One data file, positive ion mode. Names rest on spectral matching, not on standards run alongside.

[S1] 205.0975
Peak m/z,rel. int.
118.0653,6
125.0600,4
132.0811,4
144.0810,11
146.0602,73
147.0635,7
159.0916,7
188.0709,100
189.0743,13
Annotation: C11H12N2O2, seen as [M+H]+. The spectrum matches Tryptophan, NC(Cc1c[nH]c2ccccc12)C(=O)O (MSI level 2). The spectrum does not separate it from O=C(O)CNCc1c[nH]c2ccccc12. Class: Organoheterocyclic compounds > Indoles and derivatives. RT 1.2 min.
Assigned peaks: 118.0653 C8H8N+ loss of C3H5NO2; 132.0811 C9H10N+ loss of C2H3NO2; 144.0810 C10H10N+ loss of CH3NO2; 146.0602 C9H8NO+ loss of C2H5NO; 159.0916 C10H11N2+ loss of CH2O2; 188.0709 C11H10NO2+ loss of NH3

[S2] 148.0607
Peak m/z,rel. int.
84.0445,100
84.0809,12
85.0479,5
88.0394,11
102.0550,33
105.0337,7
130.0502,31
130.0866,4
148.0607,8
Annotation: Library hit: glutamic acid; C5H9NO4; [M+H]+; C(N)(CCC(=O)O)C(=O)O. Regioisomers cannot be ruled out by MS2. RT 1.2 min.
Assigned peaks: 84.0445 C4H6NO+ loss of CH2O2 + H2O; 102.0550 C4H8NO2+ loss of CH2O2; 130.0502 C5H8NO3+ loss of H2O; 148.0607 C5H10NO4+ (precursor)

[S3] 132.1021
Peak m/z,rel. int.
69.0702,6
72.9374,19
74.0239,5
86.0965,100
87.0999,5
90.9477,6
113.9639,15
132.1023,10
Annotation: C6H14NO2+; most likely C6H13NO2 as [M+H]+. No structure assigned. Likely class: Carboxylic acids and derivatives. Confidence 0.98. RT 1.2 min.
Ranked candidates for C6H13NO2 [M+H]+: 0.22 Leucine, CC(C)CC(N)C(=O)O; 0.12 Isoleucine, CCC(C)C(N)C(=O)O; 0.05 Norleucine, CCCCC(N)C(=O)O; 0.61 something else
Assigned peaks: 69.0702 C5H9+ loss of CH5NO2; 74.0239 C2H4NO2+ loss of C4H10; 86.0965 C5H12N+ loss of CH2O2; 132.1023 C6H14NO2+ (precursor)

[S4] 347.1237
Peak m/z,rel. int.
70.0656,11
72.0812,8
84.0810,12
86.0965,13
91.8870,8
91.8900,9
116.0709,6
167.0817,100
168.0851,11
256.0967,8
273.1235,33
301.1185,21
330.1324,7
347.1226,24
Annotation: C17H19N2O6+; most likely C17H18N2O6 as [M+H]+. No structure assigned. Confidence 0.83. RT 1.3 min.
Assigned peaks: 70.0656 C4H8N+; 72.0812 C4H10N+; 84.0810 C5H10N+; 86.0965 C5H12N+; 116.0709 C5H10NO2+; 167.0817 C8H11N2O2+; 256.0967 C15H14NO3+ loss of C2H5NO3; 273.1235 C15H17N2O3+ loss of C2H2O3; 301.1185 C16H17N2O4+ loss of CH2O2; 347.1226 C17H19N2O6+ (precursor)

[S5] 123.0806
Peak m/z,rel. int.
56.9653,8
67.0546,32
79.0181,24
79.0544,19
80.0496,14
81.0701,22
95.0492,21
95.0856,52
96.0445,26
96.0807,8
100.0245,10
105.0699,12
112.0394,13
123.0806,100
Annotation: The ion is C8H11O+. Possibly formed in the source. Confidence 0.99. RT 1.4 min.
Assigned peaks: 67.0546 C5H7+ loss of C3H4O; 79.0181 C5H3O+ loss of C3H8; 79.0544 C6H7+ loss of C2H4O; 81.0701 C6H9+ loss of C2H2O; 95.0492 C6H7O+ loss of C2H4; 95.0856 C7H11+ loss of CO; 105.0699 C8H9+ loss of H2O; 123.0806 C8H11O+ (precursor)

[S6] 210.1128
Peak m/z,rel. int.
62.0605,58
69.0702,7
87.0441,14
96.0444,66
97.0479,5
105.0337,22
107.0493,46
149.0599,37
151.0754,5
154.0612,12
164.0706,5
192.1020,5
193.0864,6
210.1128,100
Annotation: The ion is C11H16NO3+. Confidence 0.99. RT 1.4 min.
Assigned peaks: 62.0605 C2H8NO+; 69.0702 C5H9+; 87.0441 C4H7O2+; 96.0444 C5H6NO+; 105.0337 C7H5O+; 107.0493 C7H7O+; 149.0599 C9H9O2+ loss of C2H7NO; 151.0754 C9H11O2+ loss of C2H5NO; 164.0706 C9H10NO2+ loss of C2H6O; 192.1020 C11H14NO2+ loss of H2O; 193.0864 C11H13O3+ loss of NH3; 210.1128 C11H16NO3+ (precursor)

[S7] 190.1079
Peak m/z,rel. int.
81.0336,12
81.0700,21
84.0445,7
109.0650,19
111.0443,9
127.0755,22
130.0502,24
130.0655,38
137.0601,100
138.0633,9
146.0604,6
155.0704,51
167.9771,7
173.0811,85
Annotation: The ion is C8H16NO4+. Confidence 1.00. RT 1.4 min.
Assigned peaks: 81.0336 C5H5O+; 81.0700 C6H9+; 109.0650 C7H9O+ loss of CH7NO3; 111.0443 C6H7O2+ loss of C2H9NO2; 127.0755 C7H11O2+ loss of CH5NO2; 137.0601 C8H9O2+ loss of 2 H2O + NH3; 155.0704 C8H11O3+ loss of H2O + NH3; 173.0811 C8H13O4+ loss of NH3

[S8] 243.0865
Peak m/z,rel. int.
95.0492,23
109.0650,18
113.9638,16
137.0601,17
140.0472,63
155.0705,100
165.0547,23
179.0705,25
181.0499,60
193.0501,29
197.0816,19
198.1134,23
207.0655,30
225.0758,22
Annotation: Formula C11H14O6 ([M+H]+), rings plus double bonds: 5. No structure assigned. RT 1.4 min.
Assigned peaks: 95.0492 C6H7O+; 109.0650 C7H9O+; 137.0601 C8H9O2+; 140.0472 C7H8O3+•; 155.0705 C8H11O3+ loss of C3H4O3; 165.0547 C9H9O3+ loss of C2H6O3; 179.0705 C10H11O3+ loss of CH2O2 + H2O; 181.0499 C9H9O4+ loss of C2H6O2; 193.0501 C10H9O4+ loss of CH6O2; 197.0816 C10H13O4+ loss of CH2O2; 207.0655 C11H11O4+ loss of 2 H2O; 225.0758 C11H13O5+ loss of H2O

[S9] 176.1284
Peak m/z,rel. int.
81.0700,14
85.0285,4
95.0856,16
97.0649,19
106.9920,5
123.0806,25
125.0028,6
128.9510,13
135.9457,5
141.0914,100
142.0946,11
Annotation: C8H18NO3+; most likely C8H14O3 as [M+NH4]+. No structure assigned. Confidence 0.95. RT 1.4 min.
Ranked candidates for C8H14O3 [M+NH4]+: 0.05 5-ethyl-5-[(1R)-1-hydroxyethyl]oxolan-2-one, CCC1(C(C)O)CCC(=O)O1; 0.05 4-ethyl-5-oxohexanoic acid, CCC(CCC(=O)O)C(C)=O; 0.04 6-(1-hydroxyethyl)-5-methyloxan-2-one, CC(O)C1OC(=O)CCC1C; 0.86 something else
Assigned peaks: 81.0700 C6H9+ loss of C2H9NO3; 85.0285 C4H5O2+ loss of C4H13NO; 95.0856 C7H11+ loss of CH7NO3; 97.0649 C6H9O+ loss of C2H9NO2; 123.0806 C8H11O+ loss of 2 H2O + NH3; 141.0914 C8H13O2+ loss of H2O + NH3

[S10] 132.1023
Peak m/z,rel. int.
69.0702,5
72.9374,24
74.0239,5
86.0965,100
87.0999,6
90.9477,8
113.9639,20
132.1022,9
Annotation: The ion is C6H14NO2+. Likely class: Carboxylic acids and derivatives. Possibly formed in the source. Confidence 1.00. RT 1.5 min.
Assigned peaks: 69.0702 C5H9+ loss of CH5NO2; 74.0239 C2H4NO2+ loss of C4H10; 86.0965 C5H12N+ loss of CH2O2; 132.1022 C6H14NO2+ (precursor)

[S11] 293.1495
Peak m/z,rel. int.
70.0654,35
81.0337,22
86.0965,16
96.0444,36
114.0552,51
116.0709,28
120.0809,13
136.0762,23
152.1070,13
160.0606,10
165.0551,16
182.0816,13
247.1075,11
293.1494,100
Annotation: Best ion formula, uncertain: C15H21N2O4+. Confidence 0.85. RT 1.5 min.
Assigned peaks: 70.0654 C4H8N+; 81.0337 C5H5O+; 86.0965 C5H12N+; 96.0444 C5H6NO+; 114.0552 C5H8NO2+; 116.0709 C5H10NO2+; 120.0809 C8H10N+; 136.0762 C8H10NO+; 152.1070 C9H14NO+; 160.0606 C6H10NO4+; 165.0551 C9H9O3+; 182.0816 C9H12NO3+; 247.1075 C13H15N2O3+ loss of C2H6O; 293.1494 C15H21N2O4+ (precursor)

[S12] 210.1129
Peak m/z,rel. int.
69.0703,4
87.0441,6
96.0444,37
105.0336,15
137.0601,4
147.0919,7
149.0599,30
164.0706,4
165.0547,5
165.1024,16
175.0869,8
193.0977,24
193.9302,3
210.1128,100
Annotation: The ion is C11H16NO3+. Confidence 0.93. RT 1.6 min.
Assigned peaks: 69.0703 C5H9+; 87.0441 C4H7O2+; 96.0444 C5H6NO+; 105.0336 C7H5O+; 137.0601 C8H9O2+ loss of C3H7NO; 149.0599 C9H9O2+ loss of C2H7NO; 164.0706 C9H10NO2+ loss of C2H6O; 165.0547 C9H9O3+ loss of C2H7N; 210.1128 C11H16NO3+ (precursor)

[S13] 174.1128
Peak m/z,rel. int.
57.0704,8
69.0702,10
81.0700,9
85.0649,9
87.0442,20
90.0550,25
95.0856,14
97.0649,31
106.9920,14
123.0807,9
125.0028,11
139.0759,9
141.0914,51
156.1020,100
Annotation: The ion is C8H16NO3+. Confidence 0.94. RT 1.6 min.
Assigned peaks: 57.0704 C4H9+; 69.0702 C5H9+; 81.0700 C6H9+ loss of C2H7NO3; 85.0649 C5H9O+ loss of C3H7NO2; 87.0442 C4H7O2+ loss of C4H9NO; 90.0550 C3H8NO2+ loss of C5H8O; 95.0856 C7H11+ loss of CH5NO3; 97.0649 C6H9O+ loss of C2H7NO2; 139.0759 C8H11O2+ loss of H2O + NH3; 156.1020 C8H14NO2+ loss of H2O

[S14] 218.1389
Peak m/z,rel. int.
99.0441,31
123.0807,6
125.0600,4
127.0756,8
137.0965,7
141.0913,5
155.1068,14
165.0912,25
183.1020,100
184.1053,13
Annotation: C10H20NO4+; most likely C10H16O4 as [M+NH4]+. No structure assigned. Confidence 0.99. RT 1.6 min.
Ranked candidates for C10H16O4 [M+NH4]+: 0.18 6,9-dioxo-decanoic acid, CC(=O)CCC(=O)CCCCC(=O)O; 0.82 something else
Assigned peaks: 99.0441 C5H7O2+; 123.0807 C8H11O+ loss of C2H9NO3; 125.0600 C7H9O2+ loss of C3H11NO2; 127.0756 C7H11O2+ loss of C3H9NO2; 137.0965 C9H13O+ loss of CH7NO3; 141.0913 C8H13O2+ loss of C2H7NO2; 155.1068 C9H15O2+ loss of CH5NO2; 165.0912 C10H13O2+ loss of 2 H2O + NH3; 183.1020 C10H15O3+ loss of H2O + NH3

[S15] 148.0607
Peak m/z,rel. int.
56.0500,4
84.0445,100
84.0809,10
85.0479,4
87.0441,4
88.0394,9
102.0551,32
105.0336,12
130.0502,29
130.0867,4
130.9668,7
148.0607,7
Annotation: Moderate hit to glutamic acid, NC(CCC(=O)O)C(=O)O; C5H9NO4 as [M+H]+. The formula is firmer than the structure. (Organic acids and derivatives / Carboxylic acids and derivatives). RT 1.6 min.
Assigned peaks: 56.0500 C3H6N+ loss of C2H4O4; 84.0445 C4H6NO+ loss of CH2O2 + H2O; 102.0551 C4H8NO2+ loss of CH2O2; 130.0502 C5H8NO3+ loss of H2O; 148.0607 C5H10NO4+ (precursor)

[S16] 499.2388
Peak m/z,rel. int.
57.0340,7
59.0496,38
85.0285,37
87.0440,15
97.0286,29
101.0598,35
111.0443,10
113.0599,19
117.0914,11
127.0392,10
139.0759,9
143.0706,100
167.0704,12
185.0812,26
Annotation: C21H39O13+; most likely C21H38O13 as [M+H]+. No structure assigned. Confidence 0.84. RT 1.6 min.
Assigned peaks: 57.0340 C3H5O+; 59.0496 C3H7O+; 85.0285 C4H5O2+; 87.0440 C4H7O2+; 97.0286 C5H5O2+; 101.0598 C5H9O2+; 111.0443 C6H7O2+; 113.0599 C6H9O2+; 117.0914 C6H13O2+; 127.0392 C6H7O3+; 139.0759 C8H11O2+; 143.0706 C7H11O3+; 167.0704 C9H11O3+; 185.0812 C9H13O4+

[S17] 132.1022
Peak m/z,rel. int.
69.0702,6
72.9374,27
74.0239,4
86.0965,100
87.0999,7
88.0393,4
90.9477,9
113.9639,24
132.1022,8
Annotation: C6H14NO2+; most likely C6H13NO2 as [M+H]+. No structure assigned. Likely class: Carboxylic acids and derivatives. Confidence 0.98. RT 1.7 min.
Ranked candidates for C6H13NO2 [M+H]+: 0.22 Leucine, CC(C)CC(N)C(=O)O; 0.12 Isoleucine, CCC(C)C(N)C(=O)O; 0.05 Norleucine, CCCCC(N)C(=O)O; 0.61 something else
Assigned peaks: 69.0702 C5H9+ loss of CH5NO2; 74.0239 C2H4NO2+ loss of C4H10; 86.0965 C5H12N+ loss of CH2O2; 88.0393 C3H6NO2+ loss of C3H8; 132.1022 C6H14NO2+ (precursor)

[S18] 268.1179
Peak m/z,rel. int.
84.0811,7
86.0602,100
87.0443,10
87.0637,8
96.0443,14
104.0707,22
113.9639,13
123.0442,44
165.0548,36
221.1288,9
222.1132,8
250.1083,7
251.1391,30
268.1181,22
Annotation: The ion is C13H18NO5+. Likely class: Carboxylic acids and derivatives. Confidence 1.00. RT 1.7 min.
Assigned peaks: 84.0811 C5H10N+; 86.0602 C4H8NO+; 87.0443 C4H7O2+; 96.0443 C5H6NO+; 104.0707 C4H10NO2+; 123.0442 C7H7O2+; 165.0548 C9H9O3+; 222.1132 C12H16NO3+ loss of CH2O2; 250.1083 C13H16NO4+ loss of H2O; 268.1181 C13H18NO5+ (precursor)

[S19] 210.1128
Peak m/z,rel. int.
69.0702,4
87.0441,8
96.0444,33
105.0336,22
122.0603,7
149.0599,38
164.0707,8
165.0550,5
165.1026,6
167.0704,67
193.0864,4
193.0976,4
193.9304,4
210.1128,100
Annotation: The ion is C11H16NO3+. Confidence 0.98. RT 1.8 min.
Assigned peaks: 69.0702 C5H9+; 87.0441 C4H7O2+; 96.0444 C5H6NO+; 105.0336 C7H5O+; 122.0603 C7H8NO+ loss of C4H8O2; 149.0599 C9H9O2+ loss of C2H7NO; 164.0707 C9H10NO2+ loss of C2H6O; 165.0550 C9H9O3+ loss of C2H7N; 167.0704 C9H11O3+ loss of C2H5N; 193.0864 C11H13O3+ loss of NH3; 210.1128 C11H16NO3+ (precursor)

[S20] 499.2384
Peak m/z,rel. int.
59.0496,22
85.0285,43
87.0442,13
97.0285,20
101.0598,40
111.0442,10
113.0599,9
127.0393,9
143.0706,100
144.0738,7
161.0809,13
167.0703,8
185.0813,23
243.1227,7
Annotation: The ion is C21H39O13+. Confidence 0.94. RT 1.8 min.
Assigned peaks: 59.0496 C3H7O+; 85.0285 C4H5O2+; 87.0442 C4H7O2+; 97.0285 C5H5O2+; 101.0598 C5H9O2+; 111.0442 C6H7O2+; 113.0599 C6H9O2+; 127.0393 C6H7O3+; 143.0706 C7H11O3+; 161.0809 C7H13O4+; 167.0703 C9H11O3+; 185.0813 C9H13O4+; 243.1227 C12H19O5+

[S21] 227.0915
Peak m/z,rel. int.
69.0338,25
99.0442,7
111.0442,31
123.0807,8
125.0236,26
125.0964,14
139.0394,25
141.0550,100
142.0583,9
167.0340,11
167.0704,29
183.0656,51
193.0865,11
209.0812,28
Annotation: C11H15O5+; most likely C11H14O5 as [M+H]+. No structure assigned. Confidence 0.99. RT 2.0 min.
Ranked candidates for C11H14O5 [M+H]+: 0.19 Cc1c(O)cc(CC(=O)CC(C)O)oc1=O (in silico); 0.11 1-(3-acetyl-5-methoxyfuran-2-yl)-3-hydroxybutan-1-one, COc1cc(C(C)=O)c(C(=O)CC(C)O)o1; 0.70 something else
Assigned peaks: 69.0338 C4H5O+; 99.0442 C5H7O2+; 111.0442 C6H7O2+; 123.0807 C8H11O+; 125.0236 C6H5O3+; 125.0964 C8H13O+; 139.0394 C7H7O3+ loss of C4H8O2; 141.0550 C7H9O3+ loss of C4H6O2; 167.0340 C8H7O4+ loss of C3H8O; 167.0704 C9H11O3+ loss of C2H4O2; 183.0656 C9H11O4+ loss of C2H4O; 209.0812 C11H13O4+ loss of H2O

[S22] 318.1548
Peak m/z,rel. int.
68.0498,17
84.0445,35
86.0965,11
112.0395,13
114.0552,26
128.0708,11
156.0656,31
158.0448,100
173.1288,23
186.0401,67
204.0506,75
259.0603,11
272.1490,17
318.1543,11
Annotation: C14H24NO7+; most likely C14H23NO7 as [M+H]+. No structure assigned. Likely class: Carboxylic acids and derivatives. Confidence 0.97. RT 2.0 min.
Assigned peaks: 68.0498 C4H6N+; 84.0445 C4H6NO+; 86.0965 C5H12N+; 112.0395 C5H6NO2+; 114.0552 C5H8NO2+; 128.0708 C6H10NO2+; 156.0656 C7H10NO3+; 158.0448 C6H8NO4+; 186.0401 C7H8NO5+; 204.0506 C7H10NO6+; 272.1490 C13H22NO5+ loss of CH2O2; 318.1543 C14H24NO7+ (precursor)

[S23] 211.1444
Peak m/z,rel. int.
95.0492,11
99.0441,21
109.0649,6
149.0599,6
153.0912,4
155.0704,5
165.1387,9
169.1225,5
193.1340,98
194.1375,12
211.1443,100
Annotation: The ion is C11H19N2O2+. Confidence 1.00. RT 2.1 min.
Assigned peaks: 95.0492 C6H7O+; 99.0441 C5H7O2+; 109.0649 C7H9O+; 153.0912 C9H13O2+ loss of C2H6N2; 165.1387 C10H17N2+ loss of CH2O2; 169.1225 C10H17O2+ loss of CH2N2; 193.1340 C11H17N2O+ loss of H2O; 211.1443 C11H19N2O2+ (precursor)

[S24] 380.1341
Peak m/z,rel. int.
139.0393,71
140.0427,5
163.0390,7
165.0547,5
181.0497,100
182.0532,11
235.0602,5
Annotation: C18H22NO8+; most likely C18H18O8 as [M+NH4]+. No structure assigned. Confidence 0.99. RT 2.2 min.
Assigned peaks: 139.0393 C7H7O3+; 163.0390 C9H7O3+; 165.0547 C9H9O3+; 181.0497 C9H9O4+; 235.0602 C12H11O5+

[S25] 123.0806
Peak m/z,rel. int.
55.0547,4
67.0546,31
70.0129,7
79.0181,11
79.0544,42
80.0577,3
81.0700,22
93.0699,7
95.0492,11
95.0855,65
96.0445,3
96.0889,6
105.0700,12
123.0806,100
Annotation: The ion is C8H11O+. Confidence 1.00. RT 2.2 min.
Assigned peaks: 55.0547 C4H7+ loss of C4H4O; 67.0546 C5H7+ loss of C3H4O; 79.0181 C5H3O+ loss of C3H8; 79.0544 C6H7+ loss of C2H4O; 81.0700 C6H9+ loss of C2H2O; 93.0699 C7H9+ loss of CH2O; 95.0492 C6H7O+ loss of C2H4; 95.0855 C7H11+ loss of CO; 105.0700 C8H9+ loss of H2O; 123.0806 C8H11O+ (precursor)

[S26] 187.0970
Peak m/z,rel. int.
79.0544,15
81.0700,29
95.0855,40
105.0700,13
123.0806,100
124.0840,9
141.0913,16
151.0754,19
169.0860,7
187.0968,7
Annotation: The ion is C9H15O4+. Confidence 1.00. RT 2.4 min.
Assigned peaks: 79.0544 C6H7+; 81.0700 C6H9+; 95.0855 C7H11+ loss of C2H4O4; 105.0700 C8H9+ loss of CH6O4; 123.0806 C8H11O+ loss of CH2O2 + H2O; 141.0913 C8H13O2+ loss of CH2O2; 151.0754 C9H11O2+ loss of 2 H2O; 169.0860 C9H13O3+ loss of H2O; 187.0968 C9H15O4+ (precursor)

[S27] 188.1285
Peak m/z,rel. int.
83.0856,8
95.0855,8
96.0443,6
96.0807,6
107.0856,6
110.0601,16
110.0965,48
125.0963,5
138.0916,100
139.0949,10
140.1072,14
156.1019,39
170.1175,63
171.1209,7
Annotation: C9H18NO3+; most likely C9H17NO3 as [M+H]+. No structure assigned. Confidence 0.99. RT 2.5 min.
Assigned peaks: 83.0856 C6H11+; 95.0855 C7H11+ loss of C2H7NO3; 96.0443 C5H6NO+ loss of C4H12O2; 96.0807 C6H10N+ loss of C3H8O3; 107.0856 C8H11+ loss of CH7NO3; 110.0601 C6H8NO+ loss of C3H10O2; 110.0965 C7H12N+ loss of C2H6O3; 125.0963 C8H13O+ loss of CH5NO2; 138.0916 C8H12NO+ loss of CH6O2; 140.1072 C8H14NO+ loss of CH4O2; 156.1019 C8H14NO2+ loss of CH4O; 170.1175 C9H16NO2+ loss of H2O

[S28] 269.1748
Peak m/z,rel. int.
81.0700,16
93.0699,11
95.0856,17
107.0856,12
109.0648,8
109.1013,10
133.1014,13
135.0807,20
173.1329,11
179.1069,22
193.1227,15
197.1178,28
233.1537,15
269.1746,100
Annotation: C15H25O4+ fits the precursor and fragments; [M+H]+ of C15H24O4. Structure not assigned. RT 2.6 min.
Assigned peaks: 81.0700 C6H9+; 93.0699 C7H9+; 95.0856 C7H11+; 107.0856 C8H11+; 109.0648 C7H9O+; 109.1013 C8H13+; 133.1014 C10H13+; 135.0807 C9H11O+; 173.1329 C13H17+ loss of C2H8O4; 179.1069 C11H15O2+ loss of C4H10O2; 193.1227 C12H17O2+ loss of C3H8O2; 197.1178 C11H17O3+ loss of C4H8O; 233.1537 C15H21O2+ loss of 2 H2O; 269.1746 C15H25O4+ (precursor)

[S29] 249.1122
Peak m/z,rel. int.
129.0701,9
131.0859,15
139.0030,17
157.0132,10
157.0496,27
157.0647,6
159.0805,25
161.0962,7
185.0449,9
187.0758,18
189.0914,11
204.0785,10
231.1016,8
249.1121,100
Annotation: The ion is C14H17O4+. Confidence 0.98. RT 2.6 min.
Assigned peaks: 129.0701 C10H9+; 131.0859 C10H11+; 157.0496 C7H9O4+ loss of C7H8; 157.0647 C11H9O+ loss of C3H8O3; 159.0805 C11H11O+ loss of C3H6O3; 161.0962 C11H13O+ loss of C3H4O3; 187.0758 C12H11O2+ loss of C2H6O2; 189.0914 C12H13O2+ loss of C2H4O2; 204.0785 C12H12O3+•; 231.1016 C14H15O3+ loss of H2O; 249.1121 C14H17O4+ (precursor)

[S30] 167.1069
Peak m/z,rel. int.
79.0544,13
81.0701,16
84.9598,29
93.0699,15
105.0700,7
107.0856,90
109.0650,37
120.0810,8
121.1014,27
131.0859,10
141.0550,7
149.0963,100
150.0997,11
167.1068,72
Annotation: The ion is C10H15O2+. Confidence 1.00. RT 2.6 min.
Assigned peaks: 79.0544 C6H7+ loss of C4H8O2; 81.0701 C6H9+ loss of C4H6O2; 93.0699 C7H9+ loss of C3H6O2; 105.0700 C8H9+ loss of C2H6O2; 107.0856 C8H11+ loss of C2H4O2; 109.0650 C7H9O+ loss of C3H6O; 121.1014 C9H13+ loss of CH2O2; 131.0859 C10H11+ loss of 2 H2O; 149.0963 C10H13O+ loss of H2O; 167.1068 C10H15O2+ (precursor)

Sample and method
Organism: Homo sapiens
Instrument: Q Exactive
Study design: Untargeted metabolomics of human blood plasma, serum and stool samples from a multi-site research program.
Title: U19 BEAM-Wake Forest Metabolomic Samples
Tags: Serum, Plasma, Fecal
Accession: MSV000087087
